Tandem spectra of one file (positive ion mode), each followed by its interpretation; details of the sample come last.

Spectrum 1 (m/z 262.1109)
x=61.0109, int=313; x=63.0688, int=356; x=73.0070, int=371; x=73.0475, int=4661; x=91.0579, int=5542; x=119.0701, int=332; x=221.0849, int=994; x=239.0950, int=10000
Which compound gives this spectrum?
No annotation. Retention time: 17 s.

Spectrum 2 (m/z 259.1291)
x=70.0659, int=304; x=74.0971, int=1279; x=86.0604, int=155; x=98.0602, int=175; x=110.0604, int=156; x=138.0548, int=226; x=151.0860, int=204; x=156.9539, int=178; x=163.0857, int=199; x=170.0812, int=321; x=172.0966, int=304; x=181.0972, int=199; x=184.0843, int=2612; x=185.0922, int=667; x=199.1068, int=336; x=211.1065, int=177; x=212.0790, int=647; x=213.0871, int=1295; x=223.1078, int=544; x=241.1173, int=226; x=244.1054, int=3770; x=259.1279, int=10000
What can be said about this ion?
Unassigned. Retention time: 39 s.

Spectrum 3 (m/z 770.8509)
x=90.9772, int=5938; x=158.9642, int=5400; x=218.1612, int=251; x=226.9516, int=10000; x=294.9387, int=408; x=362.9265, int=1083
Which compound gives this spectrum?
Unassigned. Retention time: 36 s.

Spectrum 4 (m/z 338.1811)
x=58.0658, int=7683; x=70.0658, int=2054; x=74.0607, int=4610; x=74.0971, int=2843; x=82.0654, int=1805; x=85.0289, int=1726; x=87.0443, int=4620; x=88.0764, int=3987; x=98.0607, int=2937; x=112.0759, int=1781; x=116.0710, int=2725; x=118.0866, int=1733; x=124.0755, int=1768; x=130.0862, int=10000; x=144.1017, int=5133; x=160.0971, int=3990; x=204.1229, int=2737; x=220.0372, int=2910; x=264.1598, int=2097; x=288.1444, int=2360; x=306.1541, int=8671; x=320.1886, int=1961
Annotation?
C14H28NO8+; most likely C14H27NO8 as [M+H]+. No structure assigned. Retention time: 39 s.
Peaks: 288.1444 C13H22NO6+; 204.1229 C9H18NO4+; 160.0971 C7H14NO3+; 144.1017 C7H14NO2+; 130.0862 C6H12NO2+; 124.0755 C7H10NO+; 118.0866 C5H12NO2+; 116.0710 C5H10NO2+; 112.0759 C6H10NO+; 98.0607 C5H8NO+; 88.0764 C4H10NO+; 87.0443 C4H7O2+; 85.0289 C4H5O2+; 82.0654 C5H8N+; 74.0971 C4H12N+; 74.0607 C3H8NO+; 70.0658 C4H8N+; 58.0658 C3H8N+

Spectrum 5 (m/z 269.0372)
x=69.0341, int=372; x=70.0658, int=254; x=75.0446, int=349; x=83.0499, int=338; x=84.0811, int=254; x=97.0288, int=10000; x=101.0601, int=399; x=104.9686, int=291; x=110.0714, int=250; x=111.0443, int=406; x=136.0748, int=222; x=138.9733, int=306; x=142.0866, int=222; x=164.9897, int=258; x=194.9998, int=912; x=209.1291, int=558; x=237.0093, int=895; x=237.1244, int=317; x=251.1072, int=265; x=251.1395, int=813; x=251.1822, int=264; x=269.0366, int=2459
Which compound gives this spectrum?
Unassigned. Retention time: 39 s.

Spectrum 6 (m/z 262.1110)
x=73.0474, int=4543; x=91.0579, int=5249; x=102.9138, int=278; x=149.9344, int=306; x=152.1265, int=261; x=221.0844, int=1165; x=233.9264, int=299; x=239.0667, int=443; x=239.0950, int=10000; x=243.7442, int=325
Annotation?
Unassigned. Retention time: 11 s.

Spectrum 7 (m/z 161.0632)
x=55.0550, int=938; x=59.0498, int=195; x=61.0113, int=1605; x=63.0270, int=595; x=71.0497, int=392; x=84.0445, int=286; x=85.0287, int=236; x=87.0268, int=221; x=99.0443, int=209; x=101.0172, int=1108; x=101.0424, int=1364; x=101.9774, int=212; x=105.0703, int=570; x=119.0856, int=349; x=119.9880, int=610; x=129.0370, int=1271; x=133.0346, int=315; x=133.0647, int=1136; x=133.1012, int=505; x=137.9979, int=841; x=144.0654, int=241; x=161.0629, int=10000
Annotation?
Composition C7H13O2S+; not identified further. This ion alone may not settle the call. Retention time: 38 s.
Peaks: 161.0629 precursor; 129.0370 C6H9OS+; 101.0424 C5H9S+; 99.0443 C5H7O2+; 87.0268 C4H7S+; 85.0287 C4H5O2+; 71.0497 C4H7O+; 63.0270 C2H7S+; 61.0113 C2H5S+; 59.0498 C3H7O+; 55.0550 C4H7+

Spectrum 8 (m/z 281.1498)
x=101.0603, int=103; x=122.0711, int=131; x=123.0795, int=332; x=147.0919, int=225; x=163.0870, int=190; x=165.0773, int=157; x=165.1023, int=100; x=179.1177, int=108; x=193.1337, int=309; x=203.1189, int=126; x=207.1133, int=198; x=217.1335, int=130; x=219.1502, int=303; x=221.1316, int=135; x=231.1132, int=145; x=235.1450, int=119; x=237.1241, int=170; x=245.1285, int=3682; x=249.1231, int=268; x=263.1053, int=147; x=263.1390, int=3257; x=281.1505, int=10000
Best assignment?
Composition C14H21N2O4+; not identified further. Retention time: 40 s.
Peaks: 281.1505 precursor; 263.1390 C14H19N2O3+; 249.1231 C13H17N2O3+; 245.1285 C14H17N2O2+; 237.1241 C12H17N2O3+; 219.1502 C13H19N2O+; 207.1133 C11H15N2O2+; 193.1337 C11H17N2O+; 163.0870 C9H11N2O+; 147.0919 C9H11N2+

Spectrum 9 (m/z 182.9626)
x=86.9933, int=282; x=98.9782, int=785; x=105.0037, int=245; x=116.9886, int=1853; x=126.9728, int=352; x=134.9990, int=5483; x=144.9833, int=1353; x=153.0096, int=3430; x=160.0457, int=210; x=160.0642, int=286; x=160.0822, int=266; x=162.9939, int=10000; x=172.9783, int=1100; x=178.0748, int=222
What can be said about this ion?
Not annotated. Retention time: 32 s.

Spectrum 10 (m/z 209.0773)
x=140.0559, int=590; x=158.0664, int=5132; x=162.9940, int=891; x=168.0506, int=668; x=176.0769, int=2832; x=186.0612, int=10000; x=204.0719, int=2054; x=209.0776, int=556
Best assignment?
Not annotated. Retention time: 31 s.

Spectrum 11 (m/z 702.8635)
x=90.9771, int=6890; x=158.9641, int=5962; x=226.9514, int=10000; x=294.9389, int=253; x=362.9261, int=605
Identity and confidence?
Unknown. Retention time: 34 s.

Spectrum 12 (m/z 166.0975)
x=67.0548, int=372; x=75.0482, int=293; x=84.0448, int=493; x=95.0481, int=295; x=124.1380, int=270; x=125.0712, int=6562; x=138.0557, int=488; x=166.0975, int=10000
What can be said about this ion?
Composition C8H12N3O+; not identified further. Retention time: 6 s.
Peaks: 166.0975 precursor; 125.0712 C6H9N2O+; 84.0448 C4H6NO+; 67.0548 C5H7+

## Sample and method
Source given for the study: environmental samples
MS platform: Q Exactive HF
Preparation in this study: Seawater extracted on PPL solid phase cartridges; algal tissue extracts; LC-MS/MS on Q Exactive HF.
This injection: material: seawater dissolved organic matter; setting: kelp forest site 1; extract: PPL solid phase extraction; water position: Benthos
Project: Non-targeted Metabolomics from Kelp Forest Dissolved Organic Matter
